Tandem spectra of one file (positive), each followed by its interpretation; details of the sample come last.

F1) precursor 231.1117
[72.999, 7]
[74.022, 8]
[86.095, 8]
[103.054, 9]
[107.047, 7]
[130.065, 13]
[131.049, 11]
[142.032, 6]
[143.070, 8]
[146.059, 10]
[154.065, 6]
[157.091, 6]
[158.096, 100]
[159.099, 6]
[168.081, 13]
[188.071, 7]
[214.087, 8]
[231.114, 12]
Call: Formula C13H14N2O2, ion [M+H]+. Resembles Tetrahydroharman-3-carboxylic acid (C1(C(=O)O)Cc2c([nH]c3ccccc23)C(C)N1) but not peak for peak; possibly an isomer. Compound class: Alkaloids and derivatives / Harmala alkaloids. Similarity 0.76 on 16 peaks. Observed at 1.1 min.
Peak formulas, by exact mass: 74.022 C2H4NO2+; 130.065 C9H8N+; 146.059 C9H8NO+ (loss of C4H7NO); 154.065 C11H8N+ (loss of C2H7NO2); 158.096 C11H12N+ (loss of C2H3NO2); 168.081 C12H10N+ (loss of CH5NO2); 188.071 C11H10NO2+ (loss of C2H5N); 214.087 C13H12NO2+ (loss of NH3); 231.114 precursor

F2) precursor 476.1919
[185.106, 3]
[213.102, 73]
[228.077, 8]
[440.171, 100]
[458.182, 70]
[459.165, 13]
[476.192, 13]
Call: Ion C25H26N5O5+, likely [M+H]+ of C25H25N5O5; structure open. Class: Diazanaphthalenes. Confidence 0.96. Observed at 2.5 min.
Structure candidates for C25H25N5O5 [M+H]+, most likely first: 0.19 CC1(C)NC2N(C1=O)c1ccccc1C2(O)CC1C(=O)NC(C)(O)c2nc3ccccc3c(=O)n21 (in silico); 0.81 something else
Peak formulas, by exact mass: 213.102 C13H13N2O+; 228.077 C12H10N3O2+; 440.171 C25H22N5O3+ (loss of 2 H2O); 458.182 C25H24N5O4+ (loss of H2O); 459.165 C25H23N4O5+ (loss of NH3); 476.192 precursor

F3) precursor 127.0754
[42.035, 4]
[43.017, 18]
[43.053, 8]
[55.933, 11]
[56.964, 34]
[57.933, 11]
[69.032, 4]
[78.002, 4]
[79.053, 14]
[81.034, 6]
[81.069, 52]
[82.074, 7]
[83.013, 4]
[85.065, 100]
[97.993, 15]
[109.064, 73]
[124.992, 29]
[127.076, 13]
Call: Ion C7H11O2+, likely [M+H]+ of C7H10O2; structure open. Confidence 0.91. Observed at 1.1 min.
Peak formulas, by exact mass: 43.017 C2H3O+ (loss of C5H8O); 43.053 C3H7+ (loss of C4H4O2); 69.032 C4H5O+ (loss of C3H6O); 79.053 C6H7+ (loss of CH4O2); 81.034 C5H5O+ (loss of C2H6O); 81.069 C6H9+ (loss of CH2O2); 83.013 C4H3O2+ (loss of C3H8); 85.065 C5H9O+ (loss of C2H2O); 109.064 C7H9O+ (loss of H2O); 127.076 precursor

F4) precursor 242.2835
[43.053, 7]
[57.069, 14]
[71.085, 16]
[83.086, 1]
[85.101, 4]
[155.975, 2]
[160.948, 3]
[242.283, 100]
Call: Composition C16H36N+; not identified further. Class: Organonitrogen compounds. Confidence 1.00. Observed at 3.1 min.
Peak formulas, by exact mass: 43.053 C3H7+; 57.069 C4H9+; 71.085 C5H11+; 83.086 C6H11+; 85.101 C6H13+; 242.283 precursor

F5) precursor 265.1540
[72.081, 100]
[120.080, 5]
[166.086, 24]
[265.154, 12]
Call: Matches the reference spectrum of Valylphenylalanine. Formula C14H20N2O3, ion [M+H]+, structure NC(C(=O)NC(Cc1ccccc1)C(=O)O)C(C)C. (Organic acids and derivatives > Carboxylic acids and derivatives). Observed at 1.5 min.
Peak formulas, by exact mass: 72.081 C4H10N+ valine immonium; 120.080 C8H10N+ phenylalanine immonium; 166.086 C9H12NO2+ (*NC(Cc1ccccc1)C(=O)O); 265.154 precursor

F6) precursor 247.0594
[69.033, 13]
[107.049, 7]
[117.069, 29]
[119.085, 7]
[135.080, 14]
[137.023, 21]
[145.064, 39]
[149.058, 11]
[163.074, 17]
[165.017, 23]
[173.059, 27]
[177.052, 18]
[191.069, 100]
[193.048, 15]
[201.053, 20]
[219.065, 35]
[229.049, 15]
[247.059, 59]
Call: Composition C13H11O5+; not identified further. Confidence 1.00. Observed at 1.6 min.
Peak formulas, by exact mass: 69.033 C4H5O+; 107.049 C7H7O+; 117.069 C9H9+; 137.023 C7H5O3+; 145.064 C10H9O+; 149.058 C9H9O2+ (loss of C4H2O3); 163.074 C10H11O2+ (loss of C3O3); 165.017 C8H5O4+ (loss of C5H6O); 173.059 C11H9O2+ (loss of C2H2O3); 191.069 C11H11O3+ (loss of C2O2); 193.048 C10H9O4+ (loss of C3H2O); 201.053 C12H9O3+ (loss of CH2O2); 219.065 C12H11O4+ (loss of CO); 229.049 C13H9O4+ (loss of H2O); 247.059 precursor

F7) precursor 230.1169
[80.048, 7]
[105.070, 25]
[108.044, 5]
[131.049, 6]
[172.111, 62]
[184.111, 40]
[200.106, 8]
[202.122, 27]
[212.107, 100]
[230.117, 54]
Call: Ion C14H16NO2+, likely [M+H]+ of C14H15NO2; structure open. Confidence 0.95. Observed at 2.4 min.
Structure candidates for C14H15NO2 [M+H]+, most likely first: 0.30 Ganodine, O=Cc1ccc(CO)n1CCc1ccccc1; 0.06 O=C(CO)c1cccn1CCc1ccccc1 (in silico); 0.64 something else
Peak formulas, by exact mass: 80.048 C5H6N+; 105.070 C8H9+; 108.044 C6H6NO+; 131.049 C9H7O+ (loss of C5H9NO); 172.111 C12H14N+ (loss of C2H2O2); 184.111 C13H14N+ (loss of CH2O2); 200.106 C13H14NO+ (loss of CH2O); 202.122 C13H16NO+ (loss of CO); 212.107 C14H14NO+ (loss of H2O); 230.117 precursor

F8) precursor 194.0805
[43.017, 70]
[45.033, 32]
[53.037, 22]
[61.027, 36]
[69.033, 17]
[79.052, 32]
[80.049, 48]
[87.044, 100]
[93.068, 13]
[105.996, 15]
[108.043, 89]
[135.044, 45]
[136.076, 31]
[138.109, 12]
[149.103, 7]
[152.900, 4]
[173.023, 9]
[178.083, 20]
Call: Composition C10H12NO3+; not identified further. Confidence 0.97. Observed at 1.1 min.
Peak formulas, by exact mass: 43.017 C2H3O+; 45.033 C2H5O+; 53.037 C4H5+; 61.027 C2H5O2+; 69.033 C4H5O+; 79.052 C6H7+; 80.049 C5H6N+; 87.044 C4H7O2+; 93.068 C7H9+; 108.043 C6H6NO+ (loss of C4H6O2); 135.044 C8H7O2+ (loss of C2H5NO); 136.076 C8H10NO+ (loss of C2H2O2)

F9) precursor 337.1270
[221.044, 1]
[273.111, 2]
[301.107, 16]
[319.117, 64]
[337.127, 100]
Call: Ion C17H21O7+, likely [M+H]+ of C17H20O7; structure open. Confidence 0.96. Observed at 2.1 min.
Peak formulas, by exact mass: 301.107 C17H17O5+ (loss of 2 H2O); 319.117 C17H19O6+ (loss of H2O); 337.127 precursor

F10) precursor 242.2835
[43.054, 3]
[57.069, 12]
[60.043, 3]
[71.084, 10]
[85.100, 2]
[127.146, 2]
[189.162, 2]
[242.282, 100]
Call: Composition C16H36N+; not identified further. Class: Organonitrogen compounds. Confidence 1.00. Observed at 2.7 min.
Peak formulas, by exact mass: 43.054 C3H7+; 57.069 C4H9+; 71.084 C5H11+; 85.100 C6H13+; 242.282 precursor

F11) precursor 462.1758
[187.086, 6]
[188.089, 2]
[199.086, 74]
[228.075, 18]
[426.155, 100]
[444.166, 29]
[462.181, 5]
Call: Ion C24H24N5O5+, likely [M+H]+ of C24H23N5O5; structure open. Class: Diazanaphthalenes. Confidence 0.98. Observed at 2.4 min.
Structure candidates for C24H23N5O5 [M+H]+, most likely first: 0.18 3-hydroxyfumiquinazoline a, CC1NC2N(C1=O)c1ccccc1C2(O)CC1C(=O)NC(C)(O)c2nc3ccccc3c(=O)n21; 0.82 something else
Peak formulas, by exact mass: 187.086 C11H11N2O+; 199.086 C12H11N2O+; 426.155 C24H20N5O3+ (loss of 2 H2O); 444.166 C24H22N5O4+ (loss of H2O); 462.181 precursor

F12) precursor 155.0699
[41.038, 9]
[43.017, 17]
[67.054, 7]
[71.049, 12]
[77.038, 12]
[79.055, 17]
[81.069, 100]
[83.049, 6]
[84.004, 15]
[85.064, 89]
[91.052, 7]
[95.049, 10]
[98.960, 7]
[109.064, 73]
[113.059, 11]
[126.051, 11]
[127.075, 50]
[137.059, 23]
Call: Composition C8H11O3+; not identified further. Confidence 1.00. Observed at 1.1 min.
Peak formulas, by exact mass: 41.038 C3H5+; 43.017 C2H3O+; 67.054 C5H7+ (loss of C3H4O3); 71.049 C4H7O+ (loss of C4H4O2); 77.038 C6H5+ (loss of C2H6O3); 79.055 C6H7+ (loss of C2H4O3); 81.069 C6H9+ (loss of C2H2O3); 83.049 C5H7O+ (loss of C3H4O2); 85.064 C5H9O+ (loss of C3H2O2); 95.049 C6H7O+ (loss of C2H4O2); 109.064 C7H9O+ (loss of CH2O2); 113.059 C6H9O2+ (loss of C2H2O); 127.075 C7H11O2+ (loss of CO); 137.059 C8H9O2+ (loss of H2O)

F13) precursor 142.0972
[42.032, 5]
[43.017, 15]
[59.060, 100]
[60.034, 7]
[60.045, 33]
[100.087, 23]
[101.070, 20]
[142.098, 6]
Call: Ion C6H12N3O+, likely [M+H]+ of C6H11N3O; structure open. Confidence 0.90. Observed at 2.9 min.
Peak formulas, by exact mass: 42.032 C2H4N+; 43.017 C2H3O+ (loss of C4H9N3); 59.060 C2H7N2+ (loss of C4H5NO); 60.045 C2H6NO+ (loss of C4H6N2); 100.087 C4H10N3+ (loss of C2H2O); 101.070 C4H9N2O+ (loss of C2H3N); 142.098 precursor

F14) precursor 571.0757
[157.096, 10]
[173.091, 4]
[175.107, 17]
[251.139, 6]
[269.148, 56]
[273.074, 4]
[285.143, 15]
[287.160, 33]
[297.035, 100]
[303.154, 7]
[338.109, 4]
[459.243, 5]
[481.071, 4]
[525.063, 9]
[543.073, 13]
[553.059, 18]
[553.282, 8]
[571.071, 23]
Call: Unknown. Observed at 1.6 min.

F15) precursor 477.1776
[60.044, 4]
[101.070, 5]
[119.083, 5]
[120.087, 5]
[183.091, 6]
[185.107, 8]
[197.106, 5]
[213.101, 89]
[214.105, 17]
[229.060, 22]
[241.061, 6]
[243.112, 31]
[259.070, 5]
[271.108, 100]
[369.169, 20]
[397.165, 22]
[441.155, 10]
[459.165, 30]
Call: Ion C25H25N4O6+, likely [M+H]+ of C25H24N4O6; structure open. Class: Carboxylic acids and derivatives. Confidence 0.98. Observed at 2.6 min.
Structure candidates for C25H24N4O6 [M+H]+, most likely first: 0.23 CC(=O)c1nc2ccccc2c(=O)n1C(CC1(O)c2ccccc2N2C(=O)C(C)(C)NC21)C(=O)O; 0.77 something else
Peak formulas, by exact mass: 60.044 C2H6NO+; 101.070 C4H9N2O+; 119.083 C9H11+; 183.091 C12H11N2+; 185.107 C12H13N2+; 197.106 C13H13N2+; 213.101 C13H13N2O+; 229.060 C12H9N2O3+; 241.061 C13H9N2O3+; 243.112 C14H15N2O2+; 259.070 C13H11N2O4+; 271.108 C15H15N2O3+; 441.155 C25H21N4O4+ (loss of 2 H2O); 459.165 C25H23N4O5+ (loss of H2O)

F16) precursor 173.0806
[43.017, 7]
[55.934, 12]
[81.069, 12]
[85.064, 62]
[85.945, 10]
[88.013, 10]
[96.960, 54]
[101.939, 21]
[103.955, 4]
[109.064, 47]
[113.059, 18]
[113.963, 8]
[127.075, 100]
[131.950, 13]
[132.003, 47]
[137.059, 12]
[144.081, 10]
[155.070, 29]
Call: Ion C8H13O4+, likely [M+H]+ of C8H12O4; structure open. Confidence 0.94. Observed at 1.0 min.
Peak formulas, by exact mass: 43.017 C2H3O+; 81.069 C6H9+ (loss of C2H4O4); 85.064 C5H9O+ (loss of C3H4O3); 109.064 C7H9O+ (loss of CH2O2 + H2O); 113.059 C6H9O2+ (loss of C2H4O2); 127.075 C7H11O2+ (loss of CH2O2); 137.059 C8H9O2+ (loss of 2 H2O); 155.070 C8H11O3+ (loss of H2O)

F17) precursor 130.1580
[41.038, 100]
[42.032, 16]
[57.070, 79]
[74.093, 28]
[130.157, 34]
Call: Composition C8H20N+; not identified further. Class: Organonitrogen compounds. Confidence 1.00. Observed at 2.9 min.
Peak formulas, by exact mass: 41.038 C3H5+ (loss of C5H15N); 57.070 C4H9+ (loss of C4H11N); 130.157 precursor

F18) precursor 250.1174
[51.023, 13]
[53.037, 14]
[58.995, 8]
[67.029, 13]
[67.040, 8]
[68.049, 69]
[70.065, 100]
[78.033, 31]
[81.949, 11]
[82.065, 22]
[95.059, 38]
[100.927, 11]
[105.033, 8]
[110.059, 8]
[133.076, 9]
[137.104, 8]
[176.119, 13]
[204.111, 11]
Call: Ion C12H16N3O3+, likely [M+H]+ of C12H15N3O3; structure open. Confidence 0.80. Observed at 1.3 min.
Peak formulas, by exact mass: 51.023 C4H3+; 53.037 C4H5+; 67.029 C3H3N2+; 68.049 C4H6N+; 70.065 C4H8N+; 78.033 C5H4N+; 82.065 C5H8N+; 95.059 C5H7N2+; 105.033 C7H5O+; 110.059 C6H8NO+; 133.076 C8H9N2+; 176.119 C10H14N3+ (loss of C2H2O3); 204.111 C11H14N3O+ (loss of CH2O2)

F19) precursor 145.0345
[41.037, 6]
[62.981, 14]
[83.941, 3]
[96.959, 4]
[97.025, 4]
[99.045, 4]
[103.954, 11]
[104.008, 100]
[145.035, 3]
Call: No confident match or formula. Observed at 1.3 min.

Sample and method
Species: Penicillium atrosanguineum
Mass spectrometer: 6545 Q-TOF LC/MS
Study design: Wild type Penicillium species were grown on different media to find what triggers production of the pigment phoenicin. Runs cover several media for P. atrosanguineum, and CY30 versus CY90 media for four species.
Extract: methanol 1:1
Time: 11 days
Genotype: wild type
Medium: MEA-OX
Strain: 34669
Title: Phoenicin switch: Penicillium atrosanguineum on various growth media dataset 2
Tags: Penicillium, phoenicin
Repository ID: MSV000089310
